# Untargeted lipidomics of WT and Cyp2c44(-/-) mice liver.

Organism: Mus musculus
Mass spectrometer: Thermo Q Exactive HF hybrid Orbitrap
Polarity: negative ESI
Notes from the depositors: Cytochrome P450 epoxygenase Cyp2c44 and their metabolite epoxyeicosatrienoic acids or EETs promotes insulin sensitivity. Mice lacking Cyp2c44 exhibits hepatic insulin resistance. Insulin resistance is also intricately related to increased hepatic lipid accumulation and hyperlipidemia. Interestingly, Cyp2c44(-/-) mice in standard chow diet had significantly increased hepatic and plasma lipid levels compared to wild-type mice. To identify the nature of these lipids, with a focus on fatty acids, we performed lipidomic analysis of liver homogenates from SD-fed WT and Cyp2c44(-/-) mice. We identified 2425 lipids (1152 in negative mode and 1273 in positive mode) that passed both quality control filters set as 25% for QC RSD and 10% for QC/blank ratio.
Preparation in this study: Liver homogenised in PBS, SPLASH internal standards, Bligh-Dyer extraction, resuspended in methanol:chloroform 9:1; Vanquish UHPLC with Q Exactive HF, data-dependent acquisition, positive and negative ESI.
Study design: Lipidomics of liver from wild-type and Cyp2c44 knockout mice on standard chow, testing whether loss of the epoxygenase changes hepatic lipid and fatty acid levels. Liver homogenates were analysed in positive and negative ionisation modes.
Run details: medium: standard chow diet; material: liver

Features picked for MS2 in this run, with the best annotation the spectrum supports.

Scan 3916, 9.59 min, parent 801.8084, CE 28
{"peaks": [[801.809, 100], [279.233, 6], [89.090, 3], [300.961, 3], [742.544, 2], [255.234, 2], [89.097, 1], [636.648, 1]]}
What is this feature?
Unknown.

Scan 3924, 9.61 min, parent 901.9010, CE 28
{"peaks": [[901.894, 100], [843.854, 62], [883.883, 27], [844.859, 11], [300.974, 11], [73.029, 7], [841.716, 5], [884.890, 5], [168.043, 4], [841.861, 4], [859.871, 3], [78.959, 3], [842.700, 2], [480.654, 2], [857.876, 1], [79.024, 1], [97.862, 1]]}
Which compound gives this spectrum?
Not annotated.

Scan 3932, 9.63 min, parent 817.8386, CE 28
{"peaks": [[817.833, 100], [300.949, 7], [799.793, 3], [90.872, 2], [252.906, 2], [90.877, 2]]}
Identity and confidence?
Unknown.

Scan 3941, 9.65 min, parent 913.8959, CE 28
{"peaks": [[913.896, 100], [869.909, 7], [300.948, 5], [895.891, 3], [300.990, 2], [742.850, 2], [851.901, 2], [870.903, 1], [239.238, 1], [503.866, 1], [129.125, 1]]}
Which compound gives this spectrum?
No annotation.

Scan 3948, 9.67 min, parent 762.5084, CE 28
{"peaks": [[255.233, 100, "C16H31O2-"], [762.508, 75, "precursor"], [327.233, 60, "C22H31O2-"], [300.962, 30], [112.986, 22], [283.243, 21, "C21H31-"], [140.012, 12, "C2H7NO4P-"], [59.014, 10, "C2H3O2-"], [319.744, 9], [713.825, 8], [83.962, 8], [378.892, 7], [87.037, 6]]}
Identity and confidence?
[M-H]- of PE 16:0_22:6, C43H74NO8P (rule-based lipid annotation). Chain lengths come from the fragments; sn-positions and double-bond positions are open.

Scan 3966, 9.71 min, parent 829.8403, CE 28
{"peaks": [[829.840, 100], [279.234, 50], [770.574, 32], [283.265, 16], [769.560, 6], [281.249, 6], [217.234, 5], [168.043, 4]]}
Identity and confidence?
No confident match or formula.

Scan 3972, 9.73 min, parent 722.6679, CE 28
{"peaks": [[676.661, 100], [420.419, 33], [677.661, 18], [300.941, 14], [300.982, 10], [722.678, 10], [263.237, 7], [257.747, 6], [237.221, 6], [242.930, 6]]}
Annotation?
No confident match or formula.

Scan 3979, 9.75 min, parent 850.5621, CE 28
{"peaks": [[790.541, 100, "C45H77NO8P- (loss of C2H4O2)"], [255.234, 63, "C16H31O2-"], [327.233, 30, "C22H31O2-"], [214.969, 22], [283.243, 21, "C21H31-"], [791.547, 13], [300.947, 11], [300.979, 10], [405.395, 9], [392.354, 8, "C25H46NO2-"], [117.151, 8], [421.267, 8], [340.834, 7], [260.099, 7], [245.019, 7]]}
Which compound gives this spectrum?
PC 16:0_22:6, C46H80NO8P, [M+HCOO]-; phosphatidylcholine by its class-specific fragments. Double-bond positions are not determined.

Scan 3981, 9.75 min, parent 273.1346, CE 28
{"peaks": [[273.134, 100, "precursor"], [59.014, 49, "C2H3O2-"], [87.009, 32, "C3H3O3- (loss of C10H18O3)"], [57.035, 19, "C3H5O-"], [99.045, 13, "C5H7O2- (loss of C8H14O4)"], [116.026, 13], [73.029, 11, "C3H5O2-"], [213.078, 11, "C10H13O5- (loss of C3H8O)"], [121.025, 11]]}
Identity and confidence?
The ion is C13H21O6-. (p = 1.00)

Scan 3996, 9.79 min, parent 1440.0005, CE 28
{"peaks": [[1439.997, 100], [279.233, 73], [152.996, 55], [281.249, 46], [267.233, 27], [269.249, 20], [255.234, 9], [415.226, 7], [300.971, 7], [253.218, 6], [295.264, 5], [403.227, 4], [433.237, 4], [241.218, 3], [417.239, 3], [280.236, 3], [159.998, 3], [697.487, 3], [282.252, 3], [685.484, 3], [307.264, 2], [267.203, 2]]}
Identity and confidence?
No annotation.

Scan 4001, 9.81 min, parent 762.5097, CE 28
{"peaks": [[255.233, 100, "C16H31O2-"], [762.512, 67, "precursor"], [327.234, 49, "C22H31O2-"], [283.242, 22], [300.946, 13], [59.014, 12, "C2H3O2-"], [140.012, 11, "C2H7NO4P-"], [196.038, 9, "C5H11NO5P-"], [300.989, 8], [452.278, 8, "C21H43NO7P-"], [78.959, 8, "O3P-"], [256.237, 5], [229.195, 5], [273.809, 4], [249.184, 4], [184.859, 4]]}
What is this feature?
Head-group and chain ions give phosphatidylethanolamine: PE 16:0_22:6, C43H74NO8P, [M-H]-.

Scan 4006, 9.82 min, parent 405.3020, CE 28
{"peaks": [[255.233, 100, "C16H31O2- (loss of C9H10O2)"], [149.061, 32, "C9H9O2-"], [125.060, 14, "C7H9O2-"], [345.282, 11], [217.219, 9], [300.959, 9], [405.301, 7, "precursor"], [123.831, 6]]}
What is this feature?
The ion is C25H41O4-. (p = 0.99)

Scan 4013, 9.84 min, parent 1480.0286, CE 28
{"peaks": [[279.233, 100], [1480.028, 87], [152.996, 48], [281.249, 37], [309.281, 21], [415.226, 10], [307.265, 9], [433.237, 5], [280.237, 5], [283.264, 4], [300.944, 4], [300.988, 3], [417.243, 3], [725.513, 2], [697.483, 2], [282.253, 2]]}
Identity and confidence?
No confident match or formula.

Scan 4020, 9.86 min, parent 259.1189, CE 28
{"peaks": [[259.119, 100, "precursor"], [87.009, 51, "C3H3O3- (loss of C9H16O3)"], [59.014, 46, "C2H3O2-"], [99.045, 18, "C5H7O2- (loss of C7H12O4)"], [143.072, 16, "C7H11O3- (loss of C5H8O3)"], [112.996, 13]]}
Which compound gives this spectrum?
The ion is C12H19O6-. (p = 1.00)

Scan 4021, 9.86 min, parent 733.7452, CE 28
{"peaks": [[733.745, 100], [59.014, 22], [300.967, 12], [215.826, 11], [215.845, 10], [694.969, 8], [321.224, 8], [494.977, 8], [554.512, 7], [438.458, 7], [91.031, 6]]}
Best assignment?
Unassigned.

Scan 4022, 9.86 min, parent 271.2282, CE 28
{"peaks": [[271.228, 100, "precursor"], [59.014, 16, "C2H3O2-"], [253.181, 10], [87.009, 8, "C3H3O3- (loss of C13H28)"], [217.216, 7], [213.151, 6], [57.035, 5, "C3H5O-"]]}
Annotation?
The ion is C16H31O3-. (p = 0.98)

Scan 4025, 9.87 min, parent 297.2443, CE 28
{"peaks": [[297.244, 100, "precursor"], [279.233, 4, "C18H31O2- (loss of H2O)"], [59.014, 3, "C2H3O2-"], [121.878, 3], [82.883, 2]]}
Annotation?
The ion is C18H33O3-. (p = 0.99)

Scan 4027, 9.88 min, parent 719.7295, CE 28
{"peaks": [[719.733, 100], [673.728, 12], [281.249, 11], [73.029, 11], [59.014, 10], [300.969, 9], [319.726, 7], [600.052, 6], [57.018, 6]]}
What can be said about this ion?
No confident match or formula.

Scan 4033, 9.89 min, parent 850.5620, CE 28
{"peaks": [[790.542, 100, "C45H77NO8P- (loss of C2H4O2)"], [255.233, 80, "C16H31O2-"], [327.234, 42, "C22H31O2-"], [300.976, 32, "C10H6O9P-"], [791.543, 20], [281.250, 20, "C18H33O2-"], [256.237, 17], [283.242, 13], [282.253, 12], [850.552, 10, "precursor"], [127.014, 7], [473.105, 7], [430.847, 7], [120.897, 7], [68.006, 7], [93.877, 6]]}
Best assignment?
Fragments are those of a phosphatidylcholine. Mass fits PC 16:0_22:6, C46H80NO8P, as [M+HCOO]-. Double-bond positions are not determined.

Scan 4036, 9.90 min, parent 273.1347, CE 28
{"peaks": [[273.134, 100, "precursor"], [87.009, 82, "C3H3O3- (loss of C10H18O3)"], [59.014, 53, "C2H3O2-"], [213.076, 26, "C10H13O5- (loss of C3H8O)"], [185.082, 21, "C9H13O4- (loss of C4H8O2)"], [57.035, 17, "C3H5O-"], [255.123, 14], [73.029, 12, "C3H5O2-"], [106.008, 12], [201.117, 12], [65.942, 11]]}
Annotation?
The ion is C13H21O6-. (p = 0.98)

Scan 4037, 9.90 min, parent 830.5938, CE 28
{"peaks": [[279.233, 100, "C18H31O2-"], [770.571, 56, "C43H81NO8P- (loss of C2H4O2)"], [283.265, 34, "C18H35O2-"], [300.943, 21], [281.248, 18], [300.985, 17], [78.959, 15, "O3P-"], [168.043, 14, "C4H11NO4P-"], [771.631, 11], [830.605, 11], [233.067, 8, "C9H13O7-"]]}
Annotation?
Lipid: PC 36:2 (C44H84NO8P, [M+HCOO]-).

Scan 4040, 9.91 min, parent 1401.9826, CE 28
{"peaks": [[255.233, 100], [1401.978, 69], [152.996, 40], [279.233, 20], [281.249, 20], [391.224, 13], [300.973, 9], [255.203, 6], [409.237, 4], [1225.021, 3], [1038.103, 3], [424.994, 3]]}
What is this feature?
No confident match or formula.

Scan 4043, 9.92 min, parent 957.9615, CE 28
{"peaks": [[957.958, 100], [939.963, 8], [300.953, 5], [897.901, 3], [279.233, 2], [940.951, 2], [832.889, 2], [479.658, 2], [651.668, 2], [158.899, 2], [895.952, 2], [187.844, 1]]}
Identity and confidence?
Not annotated.

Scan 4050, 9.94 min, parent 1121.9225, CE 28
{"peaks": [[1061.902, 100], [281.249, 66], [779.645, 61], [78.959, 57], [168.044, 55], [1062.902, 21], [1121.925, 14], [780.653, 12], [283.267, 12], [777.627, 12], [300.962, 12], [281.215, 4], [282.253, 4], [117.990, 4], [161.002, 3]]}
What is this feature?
No annotation.

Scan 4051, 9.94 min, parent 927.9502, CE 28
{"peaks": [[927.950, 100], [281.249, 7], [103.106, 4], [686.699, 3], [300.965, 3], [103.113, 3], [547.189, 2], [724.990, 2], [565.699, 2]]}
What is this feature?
No confident match or formula.
